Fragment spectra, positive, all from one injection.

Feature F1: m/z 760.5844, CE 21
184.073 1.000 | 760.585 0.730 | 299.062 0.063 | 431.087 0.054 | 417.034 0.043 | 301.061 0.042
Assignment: C42H83NO8P+; most likely C42H82NO8P as [M+H]+. No structure assigned. Class: Glycerophospholipids. (p = 0.94). Elutes at 10.7 min.
Assigned peaks: 184.073 C5H15NO4P+; 760.585 precursor

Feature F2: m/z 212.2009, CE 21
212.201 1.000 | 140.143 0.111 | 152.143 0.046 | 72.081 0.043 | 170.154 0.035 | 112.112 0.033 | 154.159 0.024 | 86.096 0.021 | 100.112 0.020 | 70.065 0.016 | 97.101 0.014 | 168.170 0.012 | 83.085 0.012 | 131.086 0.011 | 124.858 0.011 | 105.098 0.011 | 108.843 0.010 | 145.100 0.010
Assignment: The ion is C13H26NO+. (p = 0.99). Elutes at 10.7 min.
Assigned peaks: 70.065 C4H8N+ loss of C9H18O; 72.081 C4H10N+ loss of C9H16O; 83.085 C6H11+ loss of C7H15NO; 86.096 C5H12N+ loss of C8H14O; 97.101 C7H13+ loss of C6H13NO; 100.112 C6H14N+ loss of C7H12O; 112.112 C7H14N+ loss of C6H12O; 140.143 C9H18N+ loss of C4H8O; 152.143 C10H18N+ loss of C3H8O; 154.159 C10H20N+ loss of C3H6O; 170.154 C10H20NO+ loss of C3H6; 212.201 precursor

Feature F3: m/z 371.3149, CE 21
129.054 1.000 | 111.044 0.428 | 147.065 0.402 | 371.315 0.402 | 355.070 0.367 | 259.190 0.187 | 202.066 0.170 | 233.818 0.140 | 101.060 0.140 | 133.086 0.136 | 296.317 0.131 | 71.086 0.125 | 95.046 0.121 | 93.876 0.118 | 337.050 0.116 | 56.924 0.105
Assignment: [M+H]+ of C22H42O4. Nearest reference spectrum Di(2-ethylhexyl) adipate, CCC(CCCC)COC(=O)CCCCC(=O)OCC(CC)CCCC; the fit is partial, so an isomer is as likely. (Lipids and lipid-like molecules / Fatty Acyls). Elutes at 10.5 min.
Assigned peaks: 71.086 C5H11+; 101.060 C5H9O2+; 111.044 C6H7O2+; 129.054 C6H9O3+; 147.065 C6H11O4+; 259.190 C14H27O4+ loss of C8H16; 371.315 precursor

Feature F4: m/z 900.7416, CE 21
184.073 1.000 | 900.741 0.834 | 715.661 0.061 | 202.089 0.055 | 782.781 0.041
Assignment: Lipid: PC 44:1 (C52H102NO8P, [M+H]+). Only the total of carbons and double bonds is known. Elutes at 10.7 min.
Assigned peaks: 184.073 C5H15NO4P+; 715.661 C47H87O4+ loss of C5H16NO4P; 900.741 precursor

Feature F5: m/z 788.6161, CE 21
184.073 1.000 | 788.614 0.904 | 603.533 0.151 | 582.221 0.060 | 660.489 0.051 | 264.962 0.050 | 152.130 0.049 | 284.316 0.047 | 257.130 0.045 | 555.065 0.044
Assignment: Fragments are those of a phosphatidylcholine. Mass fits PC 36:1, C44H86NO8P, as [M+H]+. Only the total of carbons and double bonds is known. Elutes at 10.6 min.
Assigned peaks: 184.073 C5H15NO4P+; 257.130 C13H22O3P+; 603.533 C39H71O4+ loss of C5H16NO4P; 788.614 precursor

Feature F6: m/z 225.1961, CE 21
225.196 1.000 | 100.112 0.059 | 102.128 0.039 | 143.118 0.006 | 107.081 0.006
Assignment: Dicyclohexylurea, O=C(NC1CCCCC1)NC1CCCCC1; C13H24N2O, [M+H]+. No standard was run. Class: Organic carbonic acids and derivatives. (p = 0.92). Elutes at 10.6 min.
Candidates for C13H24N2O [M+H]+, with the chance of each: Dicyclohexylurea, O=C(NC1CCCCC1)NC1CCCCC1 (0.92); other (0.08)
Assigned peaks: 100.112 C6H14N+ loss of C7H11NO; 102.128 C6H16N+ loss of C7H9NO; 143.118 C7H15N2O+ loss of C6H10; 225.196 precursor

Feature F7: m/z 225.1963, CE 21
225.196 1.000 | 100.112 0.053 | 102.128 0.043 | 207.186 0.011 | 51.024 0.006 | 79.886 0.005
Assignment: The ion is C13H25N2O+. (p = 1.00). Elutes at 10.7 min.
Assigned peaks: 51.024 C4H3+ loss of C9H22N2O; 100.112 C6H14N+ loss of C7H11NO; 102.128 C6H16N+ loss of C7H9NO; 207.186 C13H23N2+ loss of H2O; 225.196 precursor

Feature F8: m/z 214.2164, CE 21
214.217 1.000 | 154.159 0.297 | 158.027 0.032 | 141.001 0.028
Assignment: C13H28NO+; most likely C13H27NO as [M+H]+. No structure assigned. (p = 0.94). Elutes at 10.7 min.
Assigned peaks: 154.159 C10H20N+ loss of C3H8O; 214.217 precursor

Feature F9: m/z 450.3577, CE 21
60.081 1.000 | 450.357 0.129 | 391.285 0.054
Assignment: The ion is C27H48NO4+. (p = 0.97). Elutes at 10.7 min.
Assigned peaks: 60.081 C3H10N+; 391.285 C24H39O4+ loss of C3H9N; 450.357 precursor

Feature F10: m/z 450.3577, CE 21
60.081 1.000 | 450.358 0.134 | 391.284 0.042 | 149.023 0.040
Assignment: The ion is C27H48NO4+. (p = 0.97). Elutes at 10.5 min.
Assigned peaks: 60.081 C3H10N+; 149.023 C8H5O3+; 391.284 C24H39O4+ loss of C3H9N; 450.358 precursor

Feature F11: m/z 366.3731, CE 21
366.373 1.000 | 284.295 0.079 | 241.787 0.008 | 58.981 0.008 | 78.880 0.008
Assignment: The ion is C24H48NO+. (p = 0.92). Elutes at 10.7 min.
Assigned peaks: 284.295 C18H38NO+ loss of C6H10; 366.373 precursor

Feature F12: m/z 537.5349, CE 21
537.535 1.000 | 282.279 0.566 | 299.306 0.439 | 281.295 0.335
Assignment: The ion is C34H69N2O2+. Class: Fatty Acyls. (p = 1.00). Elutes at 10.5 min.
Assigned peaks: 281.295 C18H37N2+; 282.279 C18H36NO+; 299.306 C18H39N2O+; 537.535 precursor

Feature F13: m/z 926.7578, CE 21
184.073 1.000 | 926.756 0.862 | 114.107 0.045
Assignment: Lipid: PC 46:2 (C54H104NO8P, [M+H]+). Only the total of carbons and double bonds is known. Elutes at 10.7 min.
Assigned peaks: 184.073 C5H15NO4P+; 926.756 precursor

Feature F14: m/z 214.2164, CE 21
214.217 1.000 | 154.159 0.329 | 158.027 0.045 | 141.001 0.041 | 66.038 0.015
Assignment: C13H28NO+; most likely C13H27NO as [M+H]+. No structure assigned. (p = 0.94). Elutes at 10.6 min.
Assigned peaks: 154.159 C10H20N+ loss of C3H8O; 214.217 precursor

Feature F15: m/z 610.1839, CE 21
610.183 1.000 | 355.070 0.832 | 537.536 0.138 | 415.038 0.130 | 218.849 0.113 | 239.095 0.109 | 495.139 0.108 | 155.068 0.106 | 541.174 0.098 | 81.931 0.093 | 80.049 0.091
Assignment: Unassigned. Elutes at 10.7 min.

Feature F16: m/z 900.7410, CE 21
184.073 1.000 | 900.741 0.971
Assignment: Level 3: PC 44:1 | C52H102NO8P | [M+H]+. Sum composition; the individual chains are not resolved. Elutes at 10.5 min.
Assigned peaks: 184.073 C5H15NO4P+; 900.741 precursor

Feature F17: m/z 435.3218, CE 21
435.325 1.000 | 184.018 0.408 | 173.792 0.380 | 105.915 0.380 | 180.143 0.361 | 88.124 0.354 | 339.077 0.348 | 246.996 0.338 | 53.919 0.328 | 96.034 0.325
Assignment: No annotation. Elutes at 10.7 min.

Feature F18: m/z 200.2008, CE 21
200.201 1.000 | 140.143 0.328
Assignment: The ion is C12H26NO+. (p = 1.00). Elutes at 10.6 min.
Assigned peaks: 140.143 C9H18N+ loss of C3H8O; 200.201 precursor

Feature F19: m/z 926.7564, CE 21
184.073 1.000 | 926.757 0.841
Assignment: [M+H]+ of PC 46:2, C54H104NO8P (rule-based lipid annotation). Elutes at 10.5 min.
Assigned peaks: 184.073 C5H15NO4P+; 926.757 precursor

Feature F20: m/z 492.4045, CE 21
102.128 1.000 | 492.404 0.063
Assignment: Ion formula probably C30H54NO4+. (p = 0.81). Elutes at 10.6 min.

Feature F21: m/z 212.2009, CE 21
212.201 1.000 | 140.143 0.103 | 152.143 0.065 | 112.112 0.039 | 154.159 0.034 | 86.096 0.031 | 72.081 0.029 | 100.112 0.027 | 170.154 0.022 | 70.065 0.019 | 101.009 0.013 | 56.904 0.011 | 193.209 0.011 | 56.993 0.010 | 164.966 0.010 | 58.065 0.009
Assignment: The ion is C13H26NO+. (p = 0.99). Elutes at 10.5 min.
Assigned peaks: 58.065 C3H8N+ loss of C10H18O; 70.065 C4H8N+ loss of C9H18O; 72.081 C4H10N+ loss of C9H16O; 86.096 C5H12N+ loss of C8H14O; 100.112 C6H14N+ loss of C7H12O; 112.112 C7H14N+ loss of C6H12O; 140.143 C9H18N+ loss of C4H8O; 152.143 C10H18N+ loss of C3H8O; 154.159 C10H20N+ loss of C3H6O; 170.154 C10H20NO+ loss of C3H6; 212.201 precursor

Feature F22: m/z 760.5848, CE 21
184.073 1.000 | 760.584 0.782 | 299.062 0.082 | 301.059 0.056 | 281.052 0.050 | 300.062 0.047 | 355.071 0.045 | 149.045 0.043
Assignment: C42H83NO8P+; most likely C42H82NO8P as [M+H]+. No structure assigned. Class: Glycerophospholipids. (p = 0.94). Elutes at 10.6 min.
Assigned peaks: 149.045 C5H9O5+; 184.073 C5H15NO4P+; 760.584 precursor

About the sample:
Organism: Homo sapiens; human cytomegalovirus
Acquired on: Thermo Orbitrap Exploris 240
Preparation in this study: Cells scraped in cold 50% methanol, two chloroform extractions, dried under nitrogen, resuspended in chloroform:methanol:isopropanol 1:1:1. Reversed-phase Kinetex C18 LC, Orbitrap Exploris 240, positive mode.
Dose: 100 ug/mL
Strain: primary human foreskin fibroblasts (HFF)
Method: positive mode, reversed phase C18
Material: cultured primary fibroblast cells
Treatment: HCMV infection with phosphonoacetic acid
Time: 72 hours post infection
Study: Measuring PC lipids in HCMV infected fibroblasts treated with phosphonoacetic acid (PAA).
